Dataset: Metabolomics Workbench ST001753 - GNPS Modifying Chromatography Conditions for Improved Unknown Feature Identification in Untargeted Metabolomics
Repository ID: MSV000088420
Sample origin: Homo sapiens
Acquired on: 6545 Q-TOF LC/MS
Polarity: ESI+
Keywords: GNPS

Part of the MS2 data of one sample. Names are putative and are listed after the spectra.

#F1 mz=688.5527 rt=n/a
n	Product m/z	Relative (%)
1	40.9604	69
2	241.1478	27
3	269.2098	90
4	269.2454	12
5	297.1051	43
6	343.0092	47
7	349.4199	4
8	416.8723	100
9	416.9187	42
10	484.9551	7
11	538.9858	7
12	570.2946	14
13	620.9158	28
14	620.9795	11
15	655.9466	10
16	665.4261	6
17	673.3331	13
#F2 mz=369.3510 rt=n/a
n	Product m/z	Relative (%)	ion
1	57.0700	34	C4H9+
2	69.0697	23	C5H9+
3	81.0697	32	C6H9+
4	95.0863	37	C7H11+
5	97.1024	16
6	109.0997	38
7	111.1159	19	C8H15+
8	121.1015	23	C9H13+
9	123.1171	22	C9H15+
10	135.1167	39	C10H15+
11	147.1160	45	C11H15+
12	149.1306	19
13	161.1317	48	C12H17+
14	177.1654	14
15	203.1757	28
16	215.1805	16
17	219.2094	16	C16H27+
18	369.3488	100	C27H45+ (precursor)
#F3 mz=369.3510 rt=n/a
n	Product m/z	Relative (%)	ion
1	57.0698	24	C4H9+
2	69.0695	31	C5H9+
3	81.0703	79	C6H9+
4	95.0846	45	C7H11+
5	109.1010	62	C8H13+
6	121.0995	24
7	123.1164	22	C9H15+
8	133.1011	26	C10H13+
9	135.1169	55	C10H15+
10	147.1163	93	C11H15+
11	161.1324	70	C12H17+
12	163.1474	28	C12H19+
13	175.1462	29
14	189.1626	22	C14H21+
15	215.1784	22	C16H23+
16	243.2092	33	C18H27+
17	259.2380	26
18	369.3506	100	C27H45+ (precursor)
#F4 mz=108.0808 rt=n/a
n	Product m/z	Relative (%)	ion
1	41.0386	15	C3H5+ (C4H5N lost)
2	42.0342	8	C2H4N+ (C5H6 lost)
3	44.0487	2
4	53.0384	2
5	65.0391	11	C5H5+ (C2H5N lost)
6	67.0544	23	C5H7+ (C2H3N lost)
7	77.0400	1
8	80.0487	3	C5H6N+ (C2H4 lost)
9	81.0578	2
10	91.0519	1
11	92.0507	13
12	93.0571	9	C6H7N+•
13	108.0807	100	C7H10N+ (precursor)
#F5 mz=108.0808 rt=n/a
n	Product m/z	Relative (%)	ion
1	41.0391	15	C3H5+ (C4H5N lost)
2	53.0391	2
3	62.9990	3
4	65.0383	14	C5H5+ (C2H5N lost)
5	67.0558	8
6	79.0543	3	C6H7+ (CH3N lost)
7	80.0477	2
8	92.0484	10	C6H6N+ (CH4 lost)
9	93.0589	9
10	106.0656	1
11	108.0806	100	C7H10N+ (precursor)
#F6 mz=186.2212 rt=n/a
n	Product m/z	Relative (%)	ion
1	41.0389	19	C3H5+
2	57.0703	34	C4H9+
3	74.0968	14	C4H12N+
4	113.9628	2
5	128.1431	5	C8H18N+ (C4H10 lost)
6	130.1586	45	C8H20N+ (C4H8 lost)
7	172.0986	2
8	186.2213	100	C12H28N+ (precursor)
#F7 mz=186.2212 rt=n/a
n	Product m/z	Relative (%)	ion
1	41.0385	14	C3H5+
2	57.0698	26	C4H9+
3	74.0966	28	C4H12N+
4	128.1432	2	C8H18N+ (C4H10 lost)
5	130.1586	46	C8H20N+ (C4H8 lost)
6	186.2206	100	C12H28N+ (precursor)
#F8 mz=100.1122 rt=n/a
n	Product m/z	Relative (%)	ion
1	41.0380	3
2	44.0501	100	C2H6N+ (C4H8 lost)
3	45.0338	4
4	55.0542	26	C4H7+ (C2H7N lost)
5	55.9338	3
6	58.0293	15
7	71.9285	9
8	72.0807	17	C4H10N+ (C2H4 lost)
9	83.0853	8	C6H11+ (NH3 lost)
10	100.1119	23	C6H14N+ (precursor)

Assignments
F1 (688.5527): Unassigned.
F2 (369.3510): Level 4: C27H45+.
F3 (369.3510): The ion is C27H45+. Class: Steroids and steroid derivatives.
F4 (108.0808): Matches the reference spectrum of 2,6-Dimethylpyridine. Formula C7H9N, ion [M+H]+, structure c1ccc(C)nc1C. Compound class: Organoheterocyclic compounds > Pyridines and derivatives.
F5 (108.0808): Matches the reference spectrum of 2,6-Dimethylpyridine. Formula C7H9N, ion [M+H]+, structure Cc1cccc(C)n1. Class: Organoheterocyclic compounds > Pyridines and derivatives.
F6 (186.2212): The ion is C12H28N+. Class: Organonitrogen compounds.
F7 (186.2212): The ion is C12H28N+. Class: Organonitrogen compounds.
F8 (100.1122): The ion is C6H14N+.
